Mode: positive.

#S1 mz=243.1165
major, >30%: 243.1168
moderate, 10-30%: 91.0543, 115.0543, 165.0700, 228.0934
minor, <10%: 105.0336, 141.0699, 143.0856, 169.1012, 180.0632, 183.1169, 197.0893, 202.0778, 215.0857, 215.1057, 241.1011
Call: Composition C19H15+; not identified further. Confidence 1.00. Retention time: 1106 s.
Peak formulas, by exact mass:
  m/z 91.0543 C7H7+
  m/z 115.0543 C9H7+
  m/z 165.0700 C13H9+
  m/z 215.0857 C17H11+
  m/z 228.0934 C18H12+•
  m/z 243.1168 C19H15+ precursor
Ranked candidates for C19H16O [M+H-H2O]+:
  1-naphthalen-1-yl-3-phenylprop-2-en-1-ol, OC(C=Cc1ccccc1)c1cccc2ccccc12, p=0.08
  3-naphthalen-2-yl-1-phenylprop-2-en-1-ol, OC(C=Cc1ccc2ccccc2c1)c1ccccc1, p=0.06
  1-naphthalen-2-yl-3-phenylprop-2-en-1-ol, OC(C=Cc1ccccc1)c1ccc2ccccc2c1, p=0.05
  none of these, p=0.81

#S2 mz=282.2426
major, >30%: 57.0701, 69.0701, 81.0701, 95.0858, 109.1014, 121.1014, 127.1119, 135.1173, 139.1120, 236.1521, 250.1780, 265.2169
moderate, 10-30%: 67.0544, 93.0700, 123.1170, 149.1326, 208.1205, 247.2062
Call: Composition C17H32NO2+; not identified further. Confidence 0.95. Retention time: 1141 s.
Peak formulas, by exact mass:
  m/z 57.0701 C4H9+
  m/z 67.0544 C5H7+
  m/z 69.0701 C5H9+
  m/z 81.0701 C6H9+
  m/z 93.0700 C7H9+
  m/z 95.0858 C7H11+
  m/z 109.1014 C8H13+
  m/z 121.1014 C9H13+
  m/z 123.1170 C9H15+
  m/z 127.1119 C8H15O+
  m/z 135.1173 C10H15+
  m/z 139.1120 C9H15O+
  m/z 149.1326 C11H17+
  m/z 247.2062 C17H27O+
  m/z 265.2169 C17H29O2+

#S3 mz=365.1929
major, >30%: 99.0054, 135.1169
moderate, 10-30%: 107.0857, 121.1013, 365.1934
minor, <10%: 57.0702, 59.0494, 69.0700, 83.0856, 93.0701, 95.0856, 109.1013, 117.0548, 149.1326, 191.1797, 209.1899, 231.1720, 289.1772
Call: C18H30NaO6+; most likely C18H30O6 as [M+Na]+. No structure assigned. Confidence 0.97. Retention time: 1106 s.
Peak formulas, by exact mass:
  m/z 83.0856 C6H11+
  m/z 99.0054 C2H4NaO3+
  m/z 107.0857 C8H11+
  m/z 121.1013 C9H13+
  m/z 135.1169 C10H15+
  m/z 149.1326 C11H17+
  m/z 191.1797 C14H23+
  m/z 289.1772 C16H26NaO3+
  m/z 365.1934 C18H30NaO6+ precursor

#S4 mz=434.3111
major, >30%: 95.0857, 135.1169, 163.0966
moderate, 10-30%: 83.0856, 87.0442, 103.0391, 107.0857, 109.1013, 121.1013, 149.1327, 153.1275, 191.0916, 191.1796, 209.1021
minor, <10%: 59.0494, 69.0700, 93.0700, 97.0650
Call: C22H44NO7+; most likely C22H40O7 as [M+NH4]+. No structure assigned. Confidence 0.95. Retention time: 1123 s.
Peak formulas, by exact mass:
  m/z 59.0494 C3H7O+
  m/z 69.0700 C5H9+
  m/z 83.0856 C6H11+
  m/z 87.0442 C4H7O2+
  m/z 93.0700 C7H9+
  m/z 95.0857 C7H11+
  m/z 97.0650 C6H9O+
  m/z 103.0391 C4H7O3+
  m/z 107.0857 C8H11+
  m/z 109.1013 C8H13+
  m/z 121.1013 C9H13+
  m/z 135.1169 C10H15+
  m/z 149.1327 C11H17+
  m/z 153.1275 C10H17O+
  m/z 163.0966 C7H15O4+
  m/z 191.0916 C8H15O5+
  m/z 191.1796 C14H23+
  m/z 209.1021 C8H17O6+

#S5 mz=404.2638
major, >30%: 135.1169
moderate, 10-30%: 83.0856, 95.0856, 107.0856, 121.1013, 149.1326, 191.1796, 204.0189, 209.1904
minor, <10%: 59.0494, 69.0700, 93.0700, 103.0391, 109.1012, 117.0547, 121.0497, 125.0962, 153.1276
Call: C20H38NO7+; most likely C20H34O7 as [M+NH4]+. No structure assigned. Confidence 0.96. Retention time: 1124 s.
Peak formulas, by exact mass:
  m/z 59.0494 C3H7O+
  m/z 69.0700 C5H9+
  m/z 83.0856 C6H11+
  m/z 93.0700 C7H9+
  m/z 95.0856 C7H11+
  m/z 103.0391 C4H7O3+
  m/z 107.0856 C8H11+
  m/z 109.1012 C8H13+
  m/z 117.0547 C5H9O3+
  m/z 121.0497 C4H9O4+
  m/z 121.1013 C9H13+
  m/z 125.0962 C8H13O+
  m/z 135.1169 C10H15+
  m/z 149.1326 C11H17+
  m/z 153.1276 C10H17O+
  m/z 191.1796 C14H23+
  m/z 209.1904 C14H25O+

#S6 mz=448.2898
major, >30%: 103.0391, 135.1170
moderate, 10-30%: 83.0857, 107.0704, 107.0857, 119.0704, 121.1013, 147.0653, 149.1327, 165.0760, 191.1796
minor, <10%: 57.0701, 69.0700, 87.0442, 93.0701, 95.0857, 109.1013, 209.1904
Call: C22H42NO8+; most likely C22H38O8 as [M+NH4]+. No structure assigned. Confidence 0.94. Retention time: 1126 s.
Peak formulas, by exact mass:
  m/z 57.0701 C4H9+
  m/z 69.0700 C5H9+
  m/z 83.0857 C6H11+
  m/z 87.0442 C4H7O2+
  m/z 93.0701 C7H9+
  m/z 95.0857 C7H11+
  m/z 103.0391 C4H7O3+
  m/z 107.0704 C4H11O3+
  m/z 107.0857 C8H11+
  m/z 109.1013 C8H13+
  m/z 119.0704 C5H11O3+
  m/z 121.1013 C9H13+
  m/z 135.1170 C10H15+
  m/z 147.0653 C6H11O4+
  m/z 149.1327 C11H17+
  m/z 165.0760 C6H13O5+
  m/z 191.1796 C14H23+
  m/z 209.1904 C14H25O+

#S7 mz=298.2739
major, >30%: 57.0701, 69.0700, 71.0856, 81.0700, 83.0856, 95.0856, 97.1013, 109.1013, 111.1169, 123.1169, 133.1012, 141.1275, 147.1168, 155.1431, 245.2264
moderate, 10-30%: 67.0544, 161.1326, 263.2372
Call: Composition C18H36NO2+; not identified further. Confidence 1.00. Retention time: 1134 s.
Peak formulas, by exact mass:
  m/z 57.0701 C4H9+
  m/z 67.0544 C5H7+
  m/z 69.0700 C5H9+
  m/z 71.0856 C5H11+
  m/z 81.0700 C6H9+
  m/z 83.0856 C6H11+
  m/z 95.0856 C7H11+
  m/z 97.1013 C7H13+
  m/z 109.1013 C8H13+
  m/z 111.1169 C8H15+
  m/z 123.1169 C9H15+
  m/z 133.1012 C10H13+
  m/z 141.1275 C9H17O+
  m/z 147.1168 C11H15+
  m/z 155.1431 C10H19O+
  m/z 161.1326 C12H17+
  m/z 245.2264 C18H29+
  m/z 263.2372 C18H31O+

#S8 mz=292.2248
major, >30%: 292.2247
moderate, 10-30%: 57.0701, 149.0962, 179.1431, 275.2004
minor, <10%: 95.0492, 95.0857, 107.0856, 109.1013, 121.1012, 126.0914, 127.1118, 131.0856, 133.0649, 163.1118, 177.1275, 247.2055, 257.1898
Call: Composition C16H31NNaO2+; not identified further. Another ion of the same compound would help confirm this. Confidence 0.90. Retention time: 1111 s.
Peak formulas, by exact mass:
  m/z 57.0701 C4H9+
  m/z 95.0492 C6H7O+
  m/z 95.0857 C7H11+
  m/z 107.0856 C8H11+
  m/z 109.1013 C8H13+
  m/z 121.1012 C9H13+
  m/z 126.0914 C7H12NO+
  m/z 127.1118 C8H15O+
  m/z 131.0856 C10H11+
  m/z 149.0962 C10H13O+
  m/z 179.1431 C12H19O+
  m/z 292.2247 C16H31NNaO2+ precursor

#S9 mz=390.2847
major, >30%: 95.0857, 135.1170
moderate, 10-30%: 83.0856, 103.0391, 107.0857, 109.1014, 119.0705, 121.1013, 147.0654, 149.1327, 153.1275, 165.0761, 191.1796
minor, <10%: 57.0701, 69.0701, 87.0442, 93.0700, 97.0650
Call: C20H40NO6+; most likely C20H36O6 as [M+NH4]+. No structure assigned. Confidence 0.98. Retention time: 1121 s.
Peak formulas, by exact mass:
  m/z 57.0701 C4H9+
  m/z 69.0701 C5H9+
  m/z 83.0856 C6H11+
  m/z 87.0442 C4H7O2+
  m/z 93.0700 C7H9+
  m/z 95.0857 C7H11+
  m/z 97.0650 C6H9O+
  m/z 103.0391 C4H7O3+
  m/z 107.0857 C8H11+
  m/z 109.1014 C8H13+
  m/z 119.0705 C5H11O3+
  m/z 121.1013 C9H13+
  m/z 135.1170 C10H15+
  m/z 147.0654 C6H11O4+
  m/z 149.1327 C11H17+
  m/z 153.1275 C10H17O+
  m/z 165.0761 C6H13O5+
  m/z 191.1796 C14H23+

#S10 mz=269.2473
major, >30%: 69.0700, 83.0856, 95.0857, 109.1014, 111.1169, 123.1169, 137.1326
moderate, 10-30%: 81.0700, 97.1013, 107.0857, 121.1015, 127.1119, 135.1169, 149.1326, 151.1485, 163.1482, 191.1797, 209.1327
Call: C17H33O2+; most likely C17H32O2 as [M+H]+. No structure assigned. Confidence 0.86. Retention time: 1147 s.
Peak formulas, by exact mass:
  m/z 69.0700 C5H9+
  m/z 81.0700 C6H9+
  m/z 83.0856 C6H11+
  m/z 95.0857 C7H11+
  m/z 97.1013 C7H13+
  m/z 107.0857 C8H11+
  m/z 109.1014 C8H13+
  m/z 111.1169 C8H15+
  m/z 121.1015 C9H13+
  m/z 123.1169 C9H15+
  m/z 127.1119 C8H15O+
  m/z 135.1169 C10H15+
  m/z 137.1326 C10H17+
  m/z 151.1485 C11H19+
  m/z 191.1797 C14H23+
Ranked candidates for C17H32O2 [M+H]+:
  CC(O)CC1C(C)(O)CCC2C(C)(C)CCCC21C, p=0.16
  none of these, p=0.84

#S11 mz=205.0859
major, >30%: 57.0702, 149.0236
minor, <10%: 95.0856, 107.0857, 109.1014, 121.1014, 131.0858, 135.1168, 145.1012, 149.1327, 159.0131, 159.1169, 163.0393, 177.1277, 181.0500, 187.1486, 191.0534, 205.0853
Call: Composition C12H13O3+; not identified further. Likely class: Benzene and substituted derivatives. Confidence 1.00. Retention time: 1148 s.
Peak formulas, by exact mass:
  m/z 57.0702 C4H9+
  m/z 107.0857 C8H11+
  m/z 121.1014 C9H13+
  m/z 149.0236 C8H5O3+
  m/z 205.0853 C12H13O3+ precursor

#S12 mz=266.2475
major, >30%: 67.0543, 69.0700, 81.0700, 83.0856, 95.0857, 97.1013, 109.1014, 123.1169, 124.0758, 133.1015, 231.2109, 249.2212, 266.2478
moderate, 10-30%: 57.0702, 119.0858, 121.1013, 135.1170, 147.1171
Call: Composition C17H32NO+; not identified further. Confidence 0.99. Retention time: 1147 s.
Peak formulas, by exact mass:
  m/z 57.0702 C4H9+
  m/z 67.0543 C5H7+
  m/z 69.0700 C5H9+
  m/z 81.0700 C6H9+
  m/z 83.0856 C6H11+
  m/z 95.0857 C7H11+
  m/z 97.1013 C7H13+
  m/z 109.1014 C8H13+
  m/z 119.0858 C9H11+
  m/z 121.1013 C9H13+
  m/z 123.1169 C9H15+
  m/z 124.0758 C7H10NO+
  m/z 133.1015 C10H13+
  m/z 135.1170 C10H15+
  m/z 231.2109 C17H27+
  m/z 249.2212 C17H29O+
  m/z 266.2478 C17H32NO+ precursor

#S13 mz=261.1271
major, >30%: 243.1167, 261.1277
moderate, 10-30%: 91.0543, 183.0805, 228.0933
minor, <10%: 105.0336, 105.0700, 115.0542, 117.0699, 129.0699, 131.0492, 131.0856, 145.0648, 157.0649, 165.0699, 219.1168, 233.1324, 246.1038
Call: Composition C19H17O+; not identified further. Confidence 0.99. Retention time: 1105 s.
Peak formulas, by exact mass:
  m/z 91.0543 C7H7+
  m/z 157.0649 C11H9O+
  m/z 165.0699 C13H9+
  m/z 183.0805 C13H11O+
  m/z 228.0933 C18H12+•
  m/z 233.1324 C18H17+
  m/z 243.1167 C19H15+
  m/z 261.1277 C19H17O+ precursor

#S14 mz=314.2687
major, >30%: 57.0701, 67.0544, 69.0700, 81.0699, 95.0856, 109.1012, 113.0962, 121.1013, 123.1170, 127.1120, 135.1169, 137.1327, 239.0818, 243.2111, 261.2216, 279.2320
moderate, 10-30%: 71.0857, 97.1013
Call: Composition C18H36NO3+; not identified further. Confidence 1.00. Retention time: 1116 s.
Peak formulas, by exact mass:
  m/z 57.0701 C4H9+
  m/z 67.0544 C5H7+
  m/z 69.0700 C5H9+
  m/z 71.0857 C5H11+
  m/z 81.0699 C6H9+
  m/z 95.0856 C7H11+
  m/z 97.1013 C7H13+
  m/z 109.1012 C8H13+
  m/z 113.0962 C7H13O+
  m/z 121.1013 C9H13+
  m/z 123.1170 C9H15+
  m/z 127.1120 C8H15O+
  m/z 135.1169 C10H15+
  m/z 137.1327 C10H17+
  m/z 243.2111 C18H27+
  m/z 261.2216 C18H29O+
  m/z 279.2320 C18H31O2+

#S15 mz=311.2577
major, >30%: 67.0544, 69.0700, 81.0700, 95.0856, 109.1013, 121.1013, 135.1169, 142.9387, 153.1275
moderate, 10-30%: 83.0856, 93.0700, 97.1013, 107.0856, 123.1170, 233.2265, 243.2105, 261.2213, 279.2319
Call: Composition C19H35O3+; not identified further. Confidence 1.00. Retention time: 1168 s.
Peak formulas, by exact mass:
  m/z 67.0544 C5H7+
  m/z 69.0700 C5H9+
  m/z 81.0700 C6H9+
  m/z 83.0856 C6H11+
  m/z 93.0700 C7H9+
  m/z 95.0856 C7H11+
  m/z 97.1013 C7H13+
  m/z 107.0856 C8H11+
  m/z 109.1013 C8H13+
  m/z 121.1013 C9H13+
  m/z 123.1170 C9H15+
  m/z 135.1169 C10H15+
  m/z 153.1275 C10H17O+
  m/z 233.2265 C17H29+
  m/z 243.2105 C18H27+
  m/z 261.2213 C18H29O+
  m/z 279.2319 C18H31O2+

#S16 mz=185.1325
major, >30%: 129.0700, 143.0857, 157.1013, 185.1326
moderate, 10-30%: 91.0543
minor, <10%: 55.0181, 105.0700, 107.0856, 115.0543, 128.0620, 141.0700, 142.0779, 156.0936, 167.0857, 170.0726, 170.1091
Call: Composition C14H17+; not identified further. Confidence 1.00. Retention time: 1133 s.
Peak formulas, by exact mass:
  m/z 91.0543 C7H7+
  m/z 105.0700 C8H9+
  m/z 129.0700 C10H9+
  m/z 143.0857 C11H11+
  m/z 157.1013 C12H13+
  m/z 185.1326 C14H17+ precursor

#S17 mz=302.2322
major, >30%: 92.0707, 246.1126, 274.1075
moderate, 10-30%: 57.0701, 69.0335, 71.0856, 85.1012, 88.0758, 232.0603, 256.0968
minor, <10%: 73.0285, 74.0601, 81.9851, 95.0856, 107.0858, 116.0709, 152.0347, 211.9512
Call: Composition C16H32NO4+; not identified further. Confidence 0.91. Retention time: 1104 s.
Peak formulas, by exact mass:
  m/z 57.0701 C4H9+
  m/z 69.0335 C4H5O+
  m/z 71.0856 C5H11+
  m/z 73.0285 C3H5O2+
  m/z 74.0601 C3H8NO+
  m/z 85.1012 C6H13+
  m/z 88.0758 C4H10NO+
  m/z 92.0707 C3H10NO2+
  m/z 95.0856 C7H11+
  m/z 107.0858 C8H11+
  m/z 116.0709 C5H10NO2+

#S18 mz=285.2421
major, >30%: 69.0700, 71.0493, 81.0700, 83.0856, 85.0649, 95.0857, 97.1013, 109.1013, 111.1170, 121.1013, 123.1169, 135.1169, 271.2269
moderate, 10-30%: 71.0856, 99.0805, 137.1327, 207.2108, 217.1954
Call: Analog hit: FA 18:2;O | [M+H]+ | delta -12.0000 | -C. Formula C17H32O3, [M+H]+. The link is tentative. Retention time: 1163 s.
Peak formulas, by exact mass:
  m/z 69.0700 C5H9+
  m/z 71.0493 C4H7O+
  m/z 71.0856 C5H11+
  m/z 81.0700 C6H9+
  m/z 83.0856 C6H11+
  m/z 85.0649 C5H9O+
  m/z 95.0857 C7H11+
  m/z 97.1013 C7H13+
  m/z 99.0805 C6H11O+
  m/z 109.1013 C8H13+
  m/z 111.1170 C8H15+
  m/z 121.1013 C9H13+
  m/z 123.1169 C9H15+
  m/z 135.1169 C10H15+
  m/z 137.1327 C10H17+

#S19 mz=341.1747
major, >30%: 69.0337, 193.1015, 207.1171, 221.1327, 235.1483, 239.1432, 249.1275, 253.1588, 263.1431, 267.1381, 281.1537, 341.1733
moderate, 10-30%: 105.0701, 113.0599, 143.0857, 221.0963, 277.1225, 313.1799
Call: Level 4: C21H25O4+. Retention time: 1143 s.
Peak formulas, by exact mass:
  m/z 69.0337 C4H5O+
  m/z 105.0701 C8H9+
  m/z 113.0599 C6H9O2+
  m/z 143.0857 C11H11+
  m/z 193.1015 C15H13+
  m/z 207.1171 C16H15+
  m/z 221.0963 C16H13O+
  m/z 221.1327 C17H17+
  m/z 235.1483 C18H19+
  m/z 239.1432 C17H19O+
  m/z 249.1275 C18H17O+
  m/z 253.1588 C18H21O+
  m/z 263.1431 C19H19O+
  m/z 267.1381 C18H19O2+
  m/z 277.1225 C19H17O2+
  m/z 281.1537 C19H21O2+
  m/z 313.1799 C20H25O3+
  m/z 341.1733 C21H25O4+ precursor

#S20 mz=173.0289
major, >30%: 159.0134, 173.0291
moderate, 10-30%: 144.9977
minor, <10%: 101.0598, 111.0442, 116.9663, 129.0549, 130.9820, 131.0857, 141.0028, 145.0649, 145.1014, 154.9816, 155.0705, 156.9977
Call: Not annotated. Retention time: 1150 s.

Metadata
Mass spectrometer: Q Exactive HF
Preparation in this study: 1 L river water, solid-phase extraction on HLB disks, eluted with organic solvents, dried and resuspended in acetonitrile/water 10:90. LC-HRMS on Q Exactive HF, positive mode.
Material: river surface water
Setting: river, Luxembourg monitoring
Method: LC-HRMS Q Exactive HF, positive mode
Extract: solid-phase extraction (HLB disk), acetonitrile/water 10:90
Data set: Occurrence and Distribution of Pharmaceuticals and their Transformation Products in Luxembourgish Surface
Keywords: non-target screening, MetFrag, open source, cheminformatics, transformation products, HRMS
